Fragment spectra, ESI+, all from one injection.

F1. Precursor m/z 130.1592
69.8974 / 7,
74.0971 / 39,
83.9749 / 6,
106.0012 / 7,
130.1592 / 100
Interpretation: Composition C8H20N+; not identified further. Likely class: Organonitrogen compounds. RT 1.7 min.
Annotated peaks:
74.0971: C4H12N+ (C4H8 lost)
130.1592: C8H20N+ precursor

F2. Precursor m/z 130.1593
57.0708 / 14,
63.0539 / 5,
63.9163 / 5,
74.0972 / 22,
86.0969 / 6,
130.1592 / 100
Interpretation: Composition C8H20N+; not identified further. RT 2.3 min.
Annotated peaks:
57.0708: C4H9+ (C4H11N lost)
74.0972: C4H12N+ (C4H8 lost)
86.0969: C5H12N+ (C3H8 lost)
130.1592: C8H20N+ precursor

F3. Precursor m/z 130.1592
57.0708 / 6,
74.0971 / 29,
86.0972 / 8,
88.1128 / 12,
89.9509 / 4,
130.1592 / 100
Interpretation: Composition C8H20N+; not identified further. Likely class: Organonitrogen compounds. RT 8.7 min.
Annotated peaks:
57.0708: C4H9+ (C4H11N lost)
74.0971: C4H12N+ (C4H8 lost)
86.0972: C5H12N+ (C3H8 lost)
88.1128: C5H14N+ (C3H6 lost)
130.1592: C8H20N+ precursor

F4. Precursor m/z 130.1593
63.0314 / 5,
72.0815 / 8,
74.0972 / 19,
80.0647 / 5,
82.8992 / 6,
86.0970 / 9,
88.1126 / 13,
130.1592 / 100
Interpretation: Composition C8H20N+; not identified further. RT 9.1 min.
Annotated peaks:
72.0815: C4H10N+ (C4H10 lost)
74.0972: C4H12N+ (C4H8 lost)
86.0970: C5H12N+ (C3H8 lost)
88.1126: C5H14N+ (C3H6 lost)
130.1592: C8H20N+ precursor

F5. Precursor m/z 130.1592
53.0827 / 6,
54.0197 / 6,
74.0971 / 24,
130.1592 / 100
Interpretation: Composition C8H20N+; not identified further. Likely class: Organonitrogen compounds. RT 9.2 min.
Annotated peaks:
74.0971: C4H12N+ (C4H8 lost)
130.1592: C8H20N+ precursor

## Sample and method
Instrument: Q Exactive
Study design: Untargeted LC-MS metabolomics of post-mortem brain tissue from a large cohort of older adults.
Run details: run type: blank
Dataset: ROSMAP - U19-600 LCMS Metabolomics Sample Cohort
Keywords: brain
